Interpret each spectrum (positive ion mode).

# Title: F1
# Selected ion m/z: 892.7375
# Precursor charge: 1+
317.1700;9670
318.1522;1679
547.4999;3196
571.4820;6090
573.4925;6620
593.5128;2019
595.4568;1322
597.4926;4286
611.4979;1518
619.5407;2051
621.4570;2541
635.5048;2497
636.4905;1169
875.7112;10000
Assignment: The ion is C57H98NO6+. Likely class: Glycerolipids. tR 1566 s.
Peaks:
- 875.7112 C57H95O6+ loss of NH3
- 635.5048 C42H67O4+
- 595.4568 C38H61NO4+•
- 593.5128 C37H69O5+
- 573.4925 C40H63NO+•

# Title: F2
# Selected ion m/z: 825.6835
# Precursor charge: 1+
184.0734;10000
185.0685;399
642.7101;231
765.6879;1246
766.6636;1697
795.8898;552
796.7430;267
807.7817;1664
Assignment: Level 4: C48H94N2O6P+. tR 1348 s.
Peaks:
- 184.0734 C5H15NO4P+

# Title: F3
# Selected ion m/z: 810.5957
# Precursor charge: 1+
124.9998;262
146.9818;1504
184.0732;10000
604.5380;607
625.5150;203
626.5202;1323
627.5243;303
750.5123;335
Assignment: Ion C46H85NO8P+, likely [M+H]+ of C46H84NO8P; structure open. tR 1243 s.
Peaks:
- 184.0732 C5H15NO4P+

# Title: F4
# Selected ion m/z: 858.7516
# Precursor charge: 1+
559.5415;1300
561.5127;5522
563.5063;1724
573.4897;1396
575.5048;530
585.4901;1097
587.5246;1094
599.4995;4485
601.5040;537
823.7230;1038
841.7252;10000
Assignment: The ion is C54H100NO6+. tR 1611 s.
Peaks:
- 841.7252 C54H97O6+ loss of NH3
- 587.5246 C35H71O6+
- 585.4901 C38H65O4+
- 575.5048 C37H67O4+
- 573.4897 C37H65O4+
- 561.5127 C36H67NO3+•

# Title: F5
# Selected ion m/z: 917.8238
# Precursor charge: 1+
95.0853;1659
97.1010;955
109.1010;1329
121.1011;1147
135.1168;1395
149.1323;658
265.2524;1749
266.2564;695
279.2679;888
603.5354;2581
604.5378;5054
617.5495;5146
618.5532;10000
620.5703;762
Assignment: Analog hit: TG 53:3 | [M+NH4]+ | delta +29.0265 | +CH3N. (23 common, 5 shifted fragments) Ion C57H109N2O6+, neutral C57H105NO6. The link is tentative. tR 1685 s.
Peaks:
- 617.5495 C40H73O4+
- 603.5354 C39H71O4+
- 279.2679 C19H35O+
- 265.2524 C18H33O+
- 149.1323 C11H17+
- 135.1168 C10H15+
- 121.1011 C9H13+
- 109.1010 C8H13+
- 97.1010 C7H13+
- 95.0853 C7H11+

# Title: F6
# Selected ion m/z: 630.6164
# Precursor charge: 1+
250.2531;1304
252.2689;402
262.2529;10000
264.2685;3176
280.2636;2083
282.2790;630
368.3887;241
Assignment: Cer 42:2;O2, C42H81NO3, [M+H-H2O]+; ceramide by its class-specific fragments. tR 1468 s.
Peaks:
- 282.2790 C18H36NO+
- 280.2636 C18H34NO+
- 264.2685 C18H34N+
- 262.2529 C18H32N+
- 252.2689 C17H34N+
- 250.2531 C17H32N+

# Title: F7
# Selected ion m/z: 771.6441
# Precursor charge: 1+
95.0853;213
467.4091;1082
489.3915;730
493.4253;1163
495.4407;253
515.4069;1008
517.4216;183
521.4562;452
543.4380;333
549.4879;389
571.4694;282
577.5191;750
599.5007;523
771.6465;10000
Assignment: Ion C47H88NaO6+, likely [M+Na]+ of C47H88O6; structure open. tR 1588 s.
Peaks:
- 771.6465 C47H88NaO6+ precursor
- 599.5007 C37H68NaO4+ loss of C10H20O2
- 571.4694 C35H64NaO4+
- 543.4380 C33H60NaO4+
- 517.4216 C31H58NaO4+
- 515.4069 C31H56NaO4+
- 493.4253 C31H57O4+
- 95.0853 C7H11+

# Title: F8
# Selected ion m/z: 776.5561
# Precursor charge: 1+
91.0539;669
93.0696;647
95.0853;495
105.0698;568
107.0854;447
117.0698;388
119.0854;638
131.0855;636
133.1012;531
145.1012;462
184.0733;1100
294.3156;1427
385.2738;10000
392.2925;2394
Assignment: The ion is C45H79NO7P+. tR 1282 s.
Peaks:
- 392.2925 C20H43NO4P+
- 385.2738 C25H37O3+
- 294.3156 C20H40N+
- 184.0733 C5H15NO4P+
- 145.1012 C11H13+
- 133.1012 C10H13+
- 131.0855 C10H11+
- 119.0854 C9H11+
- 107.0854 C8H11+
- 105.0698 C8H9+
- 95.0853 C7H11+
- 93.0696 C7H9+
- 91.0539 C7H7+

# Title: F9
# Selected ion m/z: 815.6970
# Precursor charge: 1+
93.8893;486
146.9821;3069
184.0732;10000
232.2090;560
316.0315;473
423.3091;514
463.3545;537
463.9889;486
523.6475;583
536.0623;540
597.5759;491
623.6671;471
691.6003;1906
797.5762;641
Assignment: Lipid SM 42:1;O2 (C47H95N2O6P, [M+H]+); chains and positions are not fixed. tR 1434 s.
Peaks:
- 691.6003 C40H84O6P+ loss of C7H12N2
- 463.3545 C25H52O5P+
- 184.0732 C5H15NO4P+

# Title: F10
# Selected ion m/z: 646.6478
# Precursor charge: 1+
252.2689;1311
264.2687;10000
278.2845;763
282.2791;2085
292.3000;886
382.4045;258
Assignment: [M+H-H2O]+ of Cer 18:1;O2/25:0, C43H85NO3 (rule-based lipid annotation). tR 1532 s.
Peaks:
- 292.3000 C20H38N+
- 282.2791 C18H36NO+
- 278.2845 C19H36N+
- 264.2687 C18H34N+
- 252.2689 C17H34N+

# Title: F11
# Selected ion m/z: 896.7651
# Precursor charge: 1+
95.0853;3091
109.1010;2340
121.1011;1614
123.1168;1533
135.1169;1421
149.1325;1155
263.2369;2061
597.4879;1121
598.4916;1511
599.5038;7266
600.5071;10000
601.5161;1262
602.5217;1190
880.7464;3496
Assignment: triacylglycerol; TG 54:6; C57H98O6; [M+NH4]+. tR 1599 s.
Peaks:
- 599.5038 C39H67O4+
- 597.4879 C39H65O4+
- 263.2369 C18H31O+
- 149.1325 C11H17+
- 135.1169 C10H15+
- 123.1168 C9H15+
- 121.1011 C9H13+
- 109.1010 C8H13+
- 95.0853 C7H11+

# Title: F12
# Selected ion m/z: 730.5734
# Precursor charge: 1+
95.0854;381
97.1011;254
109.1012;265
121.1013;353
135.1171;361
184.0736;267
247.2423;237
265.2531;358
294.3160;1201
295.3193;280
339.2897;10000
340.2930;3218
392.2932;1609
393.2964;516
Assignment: The ion is C41H81NO7P+. tR 1372 s.
Peaks:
- 339.2897 C21H39O3+
- 294.3160 C20H40N+

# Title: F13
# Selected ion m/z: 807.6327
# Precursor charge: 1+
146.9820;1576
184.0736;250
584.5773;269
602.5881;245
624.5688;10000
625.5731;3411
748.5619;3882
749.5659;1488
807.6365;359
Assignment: Lipid SM 40:2;O2 (C45H89N2O6P, [M+Na]+); chains and positions are not fixed. tR 1329 s.
Peaks:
- 807.6365 C45H89N2NaO6P+ precursor
- 748.5619 C42H80NNaO6P+ loss of C3H9N
- 146.9820 C2H5NaO4P+

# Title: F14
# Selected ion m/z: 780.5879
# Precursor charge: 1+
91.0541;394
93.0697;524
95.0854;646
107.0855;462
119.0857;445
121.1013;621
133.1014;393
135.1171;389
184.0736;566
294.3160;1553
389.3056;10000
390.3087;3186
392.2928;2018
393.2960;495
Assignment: The ion is C45H83NO7P+. Likely class: Glycerophospholipids. tR 1357 s.
Peaks:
- 392.2928 C20H43NO4P+
- 389.3056 C25H41O3+
- 294.3160 C20H40N+
- 184.0736 C5H15NO4P+
- 121.1013 C9H13+
- 119.0857 C9H11+
- 107.0855 C8H11+
- 95.0854 C7H11+
- 93.0697 C7H9+

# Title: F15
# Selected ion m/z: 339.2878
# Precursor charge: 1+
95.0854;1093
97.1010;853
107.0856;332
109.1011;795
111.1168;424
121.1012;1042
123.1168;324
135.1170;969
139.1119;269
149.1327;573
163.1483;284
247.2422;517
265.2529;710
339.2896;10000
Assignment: The ion is C21H39O3+. tR 1393 s.
Peaks:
- 339.2896 C21H39O3+ precursor
- 265.2529 C18H33O+ loss of C3H6O2
- 247.2422 C18H31+ loss of C3H8O3
- 163.1483 C12H19+ loss of C9H20O3
- 149.1327 C11H17+ loss of C10H22O3
- 139.1119 C9H15O+
- 135.1170 C10H15+
- 123.1168 C9H15+
- 121.1012 C9H13+
- 111.1168 C8H15+
- 109.1011 C8H13+
- 107.0856 C8H11+
- 97.1010 C7H13+
- 95.0854 C7H11+

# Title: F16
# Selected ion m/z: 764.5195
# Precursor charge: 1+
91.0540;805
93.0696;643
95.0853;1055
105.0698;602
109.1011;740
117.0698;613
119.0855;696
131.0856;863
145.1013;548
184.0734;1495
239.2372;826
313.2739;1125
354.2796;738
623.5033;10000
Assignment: The ion is C43H75NO8P+. tR 1113 s.
Peaks:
- 623.5033 C41H67O4+ loss of C2H8NO4P
- 354.2796 C24H36NO+
- 313.2739 C19H37O3+
- 239.2372 C16H31O+
- 184.0734 C5H15NO4P+
- 145.1013 C11H13+
- 131.0856 C10H11+
- 119.0855 C9H11+
- 117.0698 C9H9+
- 109.1011 C8H13+
- 105.0698 C8H9+
- 95.0853 C7H11+
- 93.0696 C7H9+
- 91.0540 C7H7+

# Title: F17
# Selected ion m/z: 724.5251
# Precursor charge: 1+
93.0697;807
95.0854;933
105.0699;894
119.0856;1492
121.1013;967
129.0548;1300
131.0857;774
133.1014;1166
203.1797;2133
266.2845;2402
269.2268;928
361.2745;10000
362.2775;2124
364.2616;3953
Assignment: The ion is C41H75NO7P+. tR 1199 s.
Peaks:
- 364.2616 C18H39NO4P+
- 361.2745 C23H37O3+
- 269.2268 C20H29+
- 266.2845 C18H36N+
- 203.1797 C15H23+
- 133.1014 C10H13+
- 131.0857 C10H11+
- 129.0548 C6H9O3+
- 121.1013 C9H13+
- 119.0856 C9H11+
- 105.0699 C8H9+
- 95.0854 C7H11+
- 93.0697 C7H9+

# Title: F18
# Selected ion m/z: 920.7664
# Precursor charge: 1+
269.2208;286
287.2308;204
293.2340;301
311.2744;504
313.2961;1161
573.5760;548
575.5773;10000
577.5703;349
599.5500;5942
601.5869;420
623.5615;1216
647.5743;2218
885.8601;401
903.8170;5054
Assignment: The ion is C59H102NO6+. tR 1608 s.
Peaks:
- 647.5743 C45H75O2+
- 623.5615 C39H75O5+
- 575.5773 C39H75O2+
- 311.2744 C23H35+

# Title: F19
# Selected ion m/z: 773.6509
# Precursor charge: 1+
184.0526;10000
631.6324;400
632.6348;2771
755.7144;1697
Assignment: Lipid PE-Cer 42:1;O2 (C44H89N2O6P, [M+H]+); chains and positions are not fixed. tR 1345 s.
Peaks:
- 632.6348 C42H82NO2+ loss of C2H8NO4P

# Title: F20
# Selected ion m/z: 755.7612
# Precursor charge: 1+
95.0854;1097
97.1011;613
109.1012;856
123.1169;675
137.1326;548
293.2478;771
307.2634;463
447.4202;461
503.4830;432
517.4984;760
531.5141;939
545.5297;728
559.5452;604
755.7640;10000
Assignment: Tentative composition C52H99O2+. tR 1823 s.
Peaks:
- 755.7640 C52H99O2+ precursor
- 559.5452 C38H71O2+ loss of C14H28
- 545.5297 C37H69O2+
- 531.5141 C36H67O2+
- 517.4984 C35H65O2+
- 503.4830 C34H63O2+
- 447.4202 C30H55O2+
- 307.2634 C20H35O2+
- 293.2478 C19H33O2+
- 137.1326 C10H17+
- 123.1169 C9H15+
- 109.1012 C8H13+
- 97.1011 C7H13+
- 95.0854 C7H11+

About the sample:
Source: Homo sapiens
Mass spectrometer: LTQ Velos ETD
Sample: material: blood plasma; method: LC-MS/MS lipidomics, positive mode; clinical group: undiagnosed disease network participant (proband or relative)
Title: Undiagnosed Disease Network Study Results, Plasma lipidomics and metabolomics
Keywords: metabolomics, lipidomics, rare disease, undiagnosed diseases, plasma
